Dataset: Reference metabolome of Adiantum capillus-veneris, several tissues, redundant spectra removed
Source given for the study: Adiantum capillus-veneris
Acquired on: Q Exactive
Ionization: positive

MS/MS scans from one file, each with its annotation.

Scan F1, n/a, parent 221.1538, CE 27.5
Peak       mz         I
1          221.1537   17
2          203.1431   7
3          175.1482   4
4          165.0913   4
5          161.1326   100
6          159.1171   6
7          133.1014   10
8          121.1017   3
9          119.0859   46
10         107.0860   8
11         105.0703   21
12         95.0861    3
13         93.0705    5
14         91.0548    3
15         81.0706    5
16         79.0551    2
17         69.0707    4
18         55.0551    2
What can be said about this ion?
C14H21O2+; most likely C14H20O2 as [M+H]+. No structure assigned. Confidence 0.84.
Peak assignments: 69.0707 C5H9+ (loss of C9H12O2) | 81.0706 C6H9+ (loss of C8H12O2) | 93.0705 C7H9+ (loss of C7H12O2) | 105.0703 C8H9+ (loss of C6H12O2) | 107.0860 C8H11+ (loss of C6H10O2) | 119.0859 C9H11+ (loss of C5H10O2) | 133.1014 C10H13+ (loss of C4H8O2) | 159.1171 C12H15+ (loss of C2H6O2) | 161.1326 C12H17+ (loss of C2H4O2) | 175.1482 C13H19+ (loss of CH2O2) | 203.1431 C14H19O+ (loss of H2O) | 221.1537 C14H21O2+ precursor

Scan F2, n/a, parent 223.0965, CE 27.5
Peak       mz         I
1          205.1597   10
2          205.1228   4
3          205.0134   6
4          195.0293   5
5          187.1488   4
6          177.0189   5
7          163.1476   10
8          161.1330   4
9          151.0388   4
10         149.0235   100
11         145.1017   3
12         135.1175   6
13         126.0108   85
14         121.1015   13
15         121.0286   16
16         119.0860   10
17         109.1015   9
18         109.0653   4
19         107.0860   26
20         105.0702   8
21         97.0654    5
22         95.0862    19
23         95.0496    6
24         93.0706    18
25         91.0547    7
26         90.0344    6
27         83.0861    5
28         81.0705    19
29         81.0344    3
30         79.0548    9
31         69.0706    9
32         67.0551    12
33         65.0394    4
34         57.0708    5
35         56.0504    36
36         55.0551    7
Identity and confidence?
C12H15O4+; most likely C12H14O4 as [M+H]+. No structure assigned. Confidence 1.00.
Chance of each structure for C12H14O4 [M+H]+: Diethyl phthalate, CCOC(=O)c1ccccc1C(=O)OCC: 0.30 | Monobutyl phthalate, CCCCOC(=O)c1ccccc1C(=O)O: 0.14 | tert-Butyl hydrogen phthalate, CC(C)(C)OC(=O)c1ccccc1C(=O)O: 0.04 | something else: 0.52
Peak assignments: 55.0551 C4H7+ (loss of C8H8O4) | 57.0708 C4H9+ (loss of C8H6O4) | 65.0394 C5H5+ (loss of C7H10O4) | 67.0551 C5H7+ (loss of C7H8O4) | 69.0706 C5H9+ (loss of C7H6O4) | 79.0548 C6H7+ (loss of C6H8O4) | 81.0705 C6H9+ (loss of C6H6O4) | 83.0861 C6H11+ (loss of C6H4O4) | 91.0547 C7H7+ (loss of C5H8O4) | 93.0706 C7H9+ (loss of C5H6O4) | 95.0496 C6H7O+ (loss of C6H8O3) | 95.0862 C7H11+ (loss of C5H4O4) | 97.0654 C6H9O+ (loss of C6H6O3) | 105.0702 C8H9+ (loss of C4H6O4) | 107.0860 C8H11+ (loss of C4H4O4) | 109.0653 C7H9O+ (loss of C5H6O3) | 109.1015 C8H13+ (loss of C4H2O4) | 119.0860 C9H11+ (loss of C3H4O4) | 121.0286 C7H5O2+ (loss of C5H10O2) | 121.1015 C9H13+ (loss of C3H2O4) | 135.1175 C10H15+ (loss of C2O4) | 149.0235 C8H5O3+ (loss of C4H10O)

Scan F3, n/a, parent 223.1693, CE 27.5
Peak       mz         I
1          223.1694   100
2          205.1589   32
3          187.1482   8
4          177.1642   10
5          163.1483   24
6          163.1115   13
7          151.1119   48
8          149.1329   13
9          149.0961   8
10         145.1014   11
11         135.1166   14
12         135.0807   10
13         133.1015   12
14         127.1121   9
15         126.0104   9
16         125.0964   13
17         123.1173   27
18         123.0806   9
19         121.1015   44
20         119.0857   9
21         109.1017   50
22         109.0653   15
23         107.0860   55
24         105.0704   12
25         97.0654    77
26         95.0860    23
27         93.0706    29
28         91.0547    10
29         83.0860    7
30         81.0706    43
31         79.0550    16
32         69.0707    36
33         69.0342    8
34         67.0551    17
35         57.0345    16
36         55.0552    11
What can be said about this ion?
Composition C14H23O2+; not identified further. Confidence 1.00.
Peak assignments: 55.0552 C4H7+ (loss of C10H16O2) | 57.0345 C3H5O+ (loss of C11H18O) | 67.0551 C5H7+ (loss of C9H16O2) | 69.0342 C4H5O+ (loss of C10H18O) | 69.0707 C5H9+ (loss of C9H14O2) | 79.0550 C6H7+ (loss of C8H16O2) | 81.0706 C6H9+ (loss of C8H14O2) | 83.0860 C6H11+ (loss of C8H12O2) | 91.0547 C7H7+ (loss of C7H16O2) | 93.0706 C7H9+ (loss of C7H14O2) | 95.0860 C7H11+ (loss of C7H12O2) | 97.0654 C6H9O+ (loss of C8H14O) | 105.0704 C8H9+ (loss of C6H14O2) | 107.0860 C8H11+ (loss of C6H12O2) | 109.0653 C7H9O+ (loss of C7H14O) | 109.1017 C8H13+ (loss of C6H10O2) | 119.0857 C9H11+ (loss of C5H12O2) | 121.1015 C9H13+ (loss of C5H10O2) | 123.0806 C8H11O+ (loss of C6H12O) | 123.1173 C9H15+ (loss of C5H8O2) | 125.0964 C8H13O+ (loss of C6H10O) | 127.1121 C8H15O+ (loss of C6H8O) | 133.1015 C10H13+ (loss of C4H10O2) | 135.0807 C9H11O+ (loss of C5H12O) | 135.1166 C10H15+ (loss of C4H8O2) | 145.1014 C11H13+ (loss of C3H10O2) | 149.0961 C10H13O+ (loss of C4H10O) | 149.1329 C11H17+ (loss of C3H6O2) | 151.1119 C10H15O+ (loss of C4H8O) | 163.1115 C11H15O+ (loss of C3H8O) | 163.1483 C12H19+ (loss of C2H4O2) | 177.1642 C13H21+ (loss of CH2O2) | 187.1482 C14H19+ (loss of 2 H2O) | 205.1589 C14H21O+ (loss of H2O) | 223.1694 C14H23O2+ precursor

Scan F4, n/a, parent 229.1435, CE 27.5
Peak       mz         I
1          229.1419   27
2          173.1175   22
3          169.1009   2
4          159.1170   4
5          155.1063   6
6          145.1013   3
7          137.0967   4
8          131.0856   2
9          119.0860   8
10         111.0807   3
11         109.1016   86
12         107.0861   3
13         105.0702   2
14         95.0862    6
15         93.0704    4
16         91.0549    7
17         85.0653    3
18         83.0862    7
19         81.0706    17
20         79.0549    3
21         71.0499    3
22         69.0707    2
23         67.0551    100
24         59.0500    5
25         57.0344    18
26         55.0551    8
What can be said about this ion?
C12H21O4+; most likely C12H20O4 as [M+H]+. No structure assigned. Confidence 0.95.
Peak assignments: 55.0551 C4H7+ (loss of C8H14O4) | 57.0344 C3H5O+ (loss of C9H16O3) | 59.0500 C3H7O+ (loss of C9H14O3) | 67.0551 C5H7+ (loss of C7H14O4) | 81.0706 C6H9+ (loss of C6H12O4) | 83.0862 C6H11+ (loss of C6H10O4) | 91.0549 C7H7+ (loss of C5H14O4) | 93.0704 C7H9+ (loss of C5H12O4) | 95.0862 C7H11+ (loss of C5H10O4) | 109.1016 C8H13+ (loss of C4H8O4) | 119.0860 C9H11+ (loss of C3H10O4) | 137.0967 C9H13O+ (loss of C3H8O3) | 155.1063 C9H15O2+ (loss of C3H6O2) | 173.1175 C9H17O3+ (loss of C3H4O) | 229.1419 C12H21O4+ precursor

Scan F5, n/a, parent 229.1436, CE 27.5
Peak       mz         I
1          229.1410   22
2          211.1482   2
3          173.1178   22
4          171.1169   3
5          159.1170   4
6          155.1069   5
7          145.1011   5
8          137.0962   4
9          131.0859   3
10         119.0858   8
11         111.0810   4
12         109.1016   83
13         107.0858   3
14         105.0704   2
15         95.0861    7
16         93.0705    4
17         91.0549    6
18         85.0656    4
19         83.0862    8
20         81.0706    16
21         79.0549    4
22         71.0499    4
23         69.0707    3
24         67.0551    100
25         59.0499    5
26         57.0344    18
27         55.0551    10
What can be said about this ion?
C12H21O4+; most likely C12H20O4 as [M+H]+. No structure assigned. Confidence 0.94.
Peak assignments: 55.0551 C4H7+ (loss of C8H14O4) | 57.0344 C3H5O+ (loss of C9H16O3) | 59.0499 C3H7O+ (loss of C9H14O3) | 67.0551 C5H7+ (loss of C7H14O4) | 71.0499 C4H7O+ (loss of C8H14O3) | 81.0706 C6H9+ (loss of C6H12O4) | 83.0862 C6H11+ (loss of C6H10O4) | 91.0549 C7H7+ (loss of C5H14O4) | 93.0705 C7H9+ (loss of C5H12O4) | 95.0861 C7H11+ (loss of C5H10O4) | 109.1016 C8H13+ (loss of C4H8O4) | 119.0858 C9H11+ (loss of C3H10O4) | 137.0962 C9H13O+ (loss of C3H8O3) | 145.1011 C11H13+ (loss of CH8O4) | 155.1069 C9H15O2+ (loss of C3H6O2) | 173.1178 C9H17O3+ (loss of C3H4O)

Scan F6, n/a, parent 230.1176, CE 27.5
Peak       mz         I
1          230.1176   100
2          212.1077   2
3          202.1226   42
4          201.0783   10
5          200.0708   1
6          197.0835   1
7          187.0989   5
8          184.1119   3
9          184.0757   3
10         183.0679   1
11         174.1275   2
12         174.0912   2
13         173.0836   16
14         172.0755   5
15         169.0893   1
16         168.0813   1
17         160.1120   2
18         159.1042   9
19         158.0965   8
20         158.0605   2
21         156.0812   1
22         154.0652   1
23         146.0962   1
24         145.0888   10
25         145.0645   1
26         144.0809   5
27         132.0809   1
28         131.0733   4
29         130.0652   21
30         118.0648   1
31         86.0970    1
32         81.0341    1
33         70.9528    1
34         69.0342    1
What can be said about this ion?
Composition C14H16NO2+; not identified further. Confidence 1.00.
Peak assignments: 130.0652 C9H8N+ (loss of C5H8O2) | 144.0809 C10H10N+ (loss of C4H6O2) | 145.0888 C10H11N+• | 158.0605 C10H8NO+ (loss of C4H8O) | 158.0965 C11H12N+ (loss of C3H4O2) | 159.1042 C11H13N+• | 172.0755 C11H10NO+ (loss of C3H6O) | 173.0836 C11H11NO+• | 174.0912 C11H12NO+ (loss of C3H4O) | 174.1275 C12H16N+ (loss of C2O2) | 184.0757 C12H10NO+ (loss of C2H6O) | 184.1119 C13H14N+ (loss of CH2O2) | 187.0989 C12H13NO+• | 201.0783 C12H11NO2+• | 202.1226 C13H16NO+ (loss of CO) | 212.1077 C14H14NO+ (loss of H2O) | 230.1176 C14H16NO2+ precursor

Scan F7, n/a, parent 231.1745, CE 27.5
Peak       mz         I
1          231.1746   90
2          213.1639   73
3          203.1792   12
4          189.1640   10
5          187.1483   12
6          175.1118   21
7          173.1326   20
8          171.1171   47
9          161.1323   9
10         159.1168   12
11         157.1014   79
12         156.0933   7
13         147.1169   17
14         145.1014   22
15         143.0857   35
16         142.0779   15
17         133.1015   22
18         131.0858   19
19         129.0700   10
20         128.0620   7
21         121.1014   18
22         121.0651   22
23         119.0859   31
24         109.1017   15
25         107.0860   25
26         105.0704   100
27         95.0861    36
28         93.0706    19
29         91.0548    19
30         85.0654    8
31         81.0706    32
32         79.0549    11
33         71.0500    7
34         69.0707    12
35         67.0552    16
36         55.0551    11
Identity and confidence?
Composition C16H23O+; not identified further. Confidence 1.00.
Peak assignments: 55.0551 C4H7+ (loss of C12H16O) | 67.0552 C5H7+ (loss of C11H16O) | 69.0707 C5H9+ (loss of C11H14O) | 71.0500 C4H7O+ (loss of C12H16) | 79.0549 C6H7+ (loss of C10H16O) | 81.0706 C6H9+ (loss of C10H14O) | 85.0654 C5H9O+ (loss of C11H14) | 91.0548 C7H7+ (loss of C9H16O) | 93.0706 C7H9+ (loss of C9H14O) | 95.0861 C7H11+ (loss of C9H12O) | 105.0704 C8H9+ (loss of C8H14O) | 107.0860 C8H11+ (loss of C8H12O) | 109.1017 C8H13+ (loss of C8H10O) | 119.0859 C9H11+ (loss of C7H12O) | 121.0651 C8H9O+ (loss of C8H14) | 121.1014 C9H13+ (loss of C7H10O) | 129.0700 C10H9+ (loss of C6H14O) | 131.0858 C10H11+ (loss of C6H12O) | 133.1015 C10H13+ (loss of C6H10O) | 142.0779 C11H10+• | 143.0857 C11H11+ (loss of C5H12O) | 145.1014 C11H13+ (loss of C5H10O) | 147.1169 C11H15+ (loss of C5H8O) | 157.1014 C12H13+ (loss of C4H10O) | 159.1168 C12H15+ (loss of C4H8O) | 161.1323 C12H17+ (loss of C4H6O) | 171.1171 C13H15+ (loss of C3H8O) | 173.1326 C13H17+ (loss of C3H6O) | 175.1118 C12H15O+ (loss of C4H8) | 187.1483 C14H19+ (loss of C2H4O) | 189.1640 C14H21+ (loss of C2H2O) | 203.1792 C15H23+ (loss of CO) | 213.1639 C16H21+ (loss of H2O) | 231.1746 C16H23O+ precursor

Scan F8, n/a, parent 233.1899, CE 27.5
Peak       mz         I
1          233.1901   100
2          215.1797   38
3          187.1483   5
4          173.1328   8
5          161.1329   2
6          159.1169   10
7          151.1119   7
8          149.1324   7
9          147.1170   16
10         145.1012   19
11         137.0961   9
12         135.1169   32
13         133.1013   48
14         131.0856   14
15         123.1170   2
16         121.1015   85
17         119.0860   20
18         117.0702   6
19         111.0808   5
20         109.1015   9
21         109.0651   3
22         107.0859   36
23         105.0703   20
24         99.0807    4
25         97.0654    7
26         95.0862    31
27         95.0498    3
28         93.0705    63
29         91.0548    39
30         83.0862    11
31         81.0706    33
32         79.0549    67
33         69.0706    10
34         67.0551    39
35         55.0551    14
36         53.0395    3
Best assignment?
Composition C16H25O+; not identified further. Confidence 1.00.
Peak assignments: 55.0551 C4H7+ (loss of C12H18O) | 67.0551 C5H7+ (loss of C11H18O) | 69.0706 C5H9+ (loss of C11H16O) | 79.0549 C6H7+ (loss of C10H18O) | 81.0706 C6H9+ (loss of C10H16O) | 83.0862 C6H11+ (loss of C10H14O) | 91.0548 C7H7+ (loss of C9H18O) | 93.0705 C7H9+ (loss of C9H16O) | 95.0862 C7H11+ (loss of C9H14O) | 97.0654 C6H9O+ (loss of C10H16) | 99.0807 C6H11O+ (loss of C10H14) | 105.0703 C8H9+ (loss of C8H16O) | 107.0859 C8H11+ (loss of C8H14O) | 109.1015 C8H13+ (loss of C8H12O) | 111.0808 C7H11O+ (loss of C9H14) | 117.0702 C9H9+ (loss of C7H16O) | 119.0860 C9H11+ (loss of C7H14O) | 121.1015 C9H13+ (loss of C7H12O) | 131.0856 C10H11+ (loss of C6H14O) | 133.1013 C10H13+ (loss of C6H12O) | 135.1169 C10H15+ (loss of C6H10O) | 137.0961 C9H13O+ (loss of C7H12) | 145.1012 C11H13+ (loss of C5H12O) | 147.1170 C11H15+ (loss of C5H10O) | 149.1324 C11H17+ (loss of C5H8O) | 151.1119 C10H15O+ (loss of C6H10) | 159.1169 C12H15+ (loss of C4H10O) | 173.1328 C13H17+ (loss of C3H8O) | 187.1483 C14H19+ (loss of C2H6O) | 215.1797 C16H23+ (loss of H2O) | 233.1901 C16H25O+ precursor

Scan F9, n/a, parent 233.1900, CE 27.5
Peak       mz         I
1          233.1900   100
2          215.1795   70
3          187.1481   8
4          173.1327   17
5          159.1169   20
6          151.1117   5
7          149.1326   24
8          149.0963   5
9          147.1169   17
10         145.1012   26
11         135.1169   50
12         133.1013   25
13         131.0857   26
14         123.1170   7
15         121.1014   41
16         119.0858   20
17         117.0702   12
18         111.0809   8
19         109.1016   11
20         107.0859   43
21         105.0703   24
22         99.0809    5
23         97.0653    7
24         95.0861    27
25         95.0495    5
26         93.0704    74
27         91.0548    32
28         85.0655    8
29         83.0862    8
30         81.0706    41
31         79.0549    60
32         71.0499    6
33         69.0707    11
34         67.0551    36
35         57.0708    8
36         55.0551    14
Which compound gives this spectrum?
Composition C16H25O+; not identified further. Confidence 1.00.
Peak assignments: 55.0551 C4H7+ (loss of C12H18O) | 57.0708 C4H9+ (loss of C12H16O) | 67.0551 C5H7+ (loss of C11H18O) | 69.0707 C5H9+ (loss of C11H16O) | 71.0499 C4H7O+ (loss of C12H18) | 79.0549 C6H7+ (loss of C10H18O) | 81.0706 C6H9+ (loss of C10H16O) | 83.0862 C6H11+ (loss of C10H14O) | 85.0655 C5H9O+ (loss of C11H16) | 91.0548 C7H7+ (loss of C9H18O) | 93.0704 C7H9+ (loss of C9H16O) | 95.0495 C6H7O+ (loss of C10H18) | 95.0861 C7H11+ (loss of C9H14O) | 97.0653 C6H9O+ (loss of C10H16) | 99.0809 C6H11O+ (loss of C10H14) | 105.0703 C8H9+ (loss of C8H16O) | 107.0859 C8H11+ (loss of C8H14O) | 109.1016 C8H13+ (loss of C8H12O) | 111.0809 C7H11O+ (loss of C9H14) | 117.0702 C9H9+ (loss of C7H16O) | 119.0858 C9H11+ (loss of C7H14O) | 121.1014 C9H13+ (loss of C7H12O) | 123.1170 C9H15+ (loss of C7H10O) | 131.0857 C10H11+ (loss of C6H14O) | 133.1013 C10H13+ (loss of C6H12O) | 135.1169 C10H15+ (loss of C6H10O) | 145.1012 C11H13+ (loss of C5H12O) | 147.1169 C11H15+ (loss of C5H10O) | 149.0963 C10H13O+ (loss of C6H12) | 149.1326 C11H17+ (loss of C5H8O) | 151.1117 C10H15O+ (loss of C6H10) | 159.1169 C12H15+ (loss of C4H10O) | 173.1327 C13H17+ (loss of C3H8O) | 187.1481 C14H19+ (loss of C2H6O) | 215.1795 C16H23+ (loss of H2O) | 233.1900 C16H25O+ precursor

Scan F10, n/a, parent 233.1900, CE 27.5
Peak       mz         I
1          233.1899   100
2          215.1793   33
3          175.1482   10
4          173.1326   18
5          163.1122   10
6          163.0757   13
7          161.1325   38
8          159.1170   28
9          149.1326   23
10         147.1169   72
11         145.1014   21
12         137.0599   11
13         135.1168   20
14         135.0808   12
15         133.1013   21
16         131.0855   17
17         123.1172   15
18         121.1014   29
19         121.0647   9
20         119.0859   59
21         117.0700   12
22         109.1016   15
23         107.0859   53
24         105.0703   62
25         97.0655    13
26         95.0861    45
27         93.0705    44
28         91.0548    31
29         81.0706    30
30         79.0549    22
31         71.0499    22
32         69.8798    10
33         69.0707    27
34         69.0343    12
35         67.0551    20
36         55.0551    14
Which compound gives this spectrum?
Composition C16H25O+; not identified further. Confidence 1.00.
Peak assignments: 55.0551 C4H7+ (loss of C12H18O) | 67.0551 C5H7+ (loss of C11H18O) | 69.0343 C4H5O+ (loss of C12H20) | 69.0707 C5H9+ (loss of C11H16O) | 71.0499 C4H7O+ (loss of C12H18) | 79.0549 C6H7+ (loss of C10H18O) | 81.0706 C6H9+ (loss of C10H16O) | 91.0548 C7H7+ (loss of C9H18O) | 93.0705 C7H9+ (loss of C9H16O) | 95.0861 C7H11+ (loss of C9H14O) | 97.0655 C6H9O+ (loss of C10H16) | 105.0703 C8H9+ (loss of C8H16O) | 107.0859 C8H11+ (loss of C8H14O) | 109.1016 C8H13+ (loss of C8H12O) | 117.0700 C9H9+ (loss of C7H16O) | 119.0859 C9H11+ (loss of C7H14O) | 121.0647 C8H9O+ (loss of C8H16) | 121.1014 C9H13+ (loss of C7H12O) | 123.1172 C9H15+ (loss of C7H10O) | 131.0855 C10H11+ (loss of C6H14O) | 133.1013 C10H13+ (loss of C6H12O) | 135.0808 C9H11O+ (loss of C7H14) | 135.1168 C10H15+ (loss of C6H10O) | 145.1014 C11H13+ (loss of C5H12O) | 147.1169 C11H15+ (loss of C5H10O) | 149.1326 C11H17+ (loss of C5H8O) | 159.1170 C12H15+ (loss of C4H10O) | 161.1325 C12H17+ (loss of C4H8O) | 163.1122 C11H15O+ (loss of C5H10) | 173.1326 C13H17+ (loss of C3H8O) | 175.1482 C13H19+ (loss of C3H6O) | 215.1793 C16H23+ (loss of H2O) | 233.1899 C16H25O+ precursor

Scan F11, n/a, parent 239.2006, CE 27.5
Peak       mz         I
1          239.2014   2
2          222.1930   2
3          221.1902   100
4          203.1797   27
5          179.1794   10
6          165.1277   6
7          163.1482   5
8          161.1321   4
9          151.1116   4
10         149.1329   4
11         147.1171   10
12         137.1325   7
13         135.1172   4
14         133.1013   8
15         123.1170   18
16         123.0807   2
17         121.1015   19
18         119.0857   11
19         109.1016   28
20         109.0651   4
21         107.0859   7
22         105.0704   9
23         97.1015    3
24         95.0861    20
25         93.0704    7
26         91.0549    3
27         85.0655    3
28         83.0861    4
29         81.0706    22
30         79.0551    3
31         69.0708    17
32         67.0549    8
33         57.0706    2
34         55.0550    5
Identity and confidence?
C15H27O2+; most likely C15H26O2 as [M+H]+. No structure assigned. Likely class: Prenol lipids. Confidence 0.94.
Peak assignments: 55.0550 C4H7+ (loss of C11H20O2) | 67.0549 C5H7+ (loss of C10H20O2) | 69.0708 C5H9+ (loss of C10H18O2) | 81.0706 C6H9+ (loss of C9H18O2) | 83.0861 C6H11+ (loss of C9H16O2) | 93.0704 C7H9+ (loss of C8H18O2) | 95.0861 C7H11+ (loss of C8H16O2) | 105.0704 C8H9+ (loss of C7H18O2) | 107.0859 C8H11+ (loss of C7H16O2) | 109.1016 C8H13+ (loss of C7H14O2) | 119.0857 C9H11+ (loss of C6H16O2) | 121.1015 C9H13+ (loss of C6H14O2) | 123.1170 C9H15+ (loss of C6H12O2) | 137.1325 C10H17+ (loss of C5H10O2) | 149.1329 C11H17+ (loss of C4H10O2) | 161.1321 C12H17+ (loss of C3H10O2) | 163.1482 C12H19+ (loss of C3H8O2) | 165.1277 C11H17O+ (loss of C4H10O) | 179.1794 C13H23+ (loss of C2H4O2) | 203.1797 C15H23+ (loss of 2 H2O) | 221.1902 C15H25O+ (loss of H2O) | 239.2014 C15H27O2+ precursor

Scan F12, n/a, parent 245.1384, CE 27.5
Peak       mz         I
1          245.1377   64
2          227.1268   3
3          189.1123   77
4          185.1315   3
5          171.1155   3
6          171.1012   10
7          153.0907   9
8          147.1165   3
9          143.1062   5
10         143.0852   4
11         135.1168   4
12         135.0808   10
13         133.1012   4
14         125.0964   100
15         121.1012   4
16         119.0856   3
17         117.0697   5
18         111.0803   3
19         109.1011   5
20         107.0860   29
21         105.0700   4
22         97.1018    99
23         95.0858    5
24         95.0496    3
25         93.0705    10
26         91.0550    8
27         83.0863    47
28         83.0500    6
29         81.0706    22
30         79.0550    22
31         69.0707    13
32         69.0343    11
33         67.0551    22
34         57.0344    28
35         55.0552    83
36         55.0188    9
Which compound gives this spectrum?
Composition C12H21O5+; not identified further. Confidence 1.00.
Peak assignments: 55.0188 C3H3O+ (loss of C9H18O4) | 55.0552 C4H7+ (loss of C8H14O5) | 57.0344 C3H5O+ (loss of C9H16O4) | 67.0551 C5H7+ (loss of C7H14O5) | 69.0343 C4H5O+ (loss of C8H16O4) | 69.0707 C5H9+ (loss of C7H12O5) | 79.0550 C6H7+ (loss of C6H14O5) | 81.0706 C6H9+ (loss of C6H12O5) | 83.0500 C5H7O+ (loss of C7H14O4) | 83.0863 C6H11+ (loss of C6H10O5) | 91.0550 C7H7+ (loss of C5H14O5) | 93.0705 C7H9+ (loss of C5H12O5) | 95.0858 C7H11+ (loss of C5H10O5) | 97.1018 C7H13+ (loss of C5H8O5) | 107.0860 C8H11+ (loss of C4H10O5) | 109.1011 C8H13+ (loss of C4H8O5) | 117.0697 C9H9+ (loss of C3H12O5) | 121.1012 C9H13+ (loss of C3H8O5) | 125.0964 C8H13O+ (loss of C4H8O4) | 135.0808 C9H11O+ (loss of C3H10O4) | 143.1062 C8H15O2+ (loss of C4H6O3) | 153.0907 C9H13O2+ (loss of C3H8O3) | 171.1012 C9H15O3+ (loss of C3H6O2) | 189.1123 C9H17O4+ (loss of C3H4O) | 245.1377 C12H21O5+ precursor
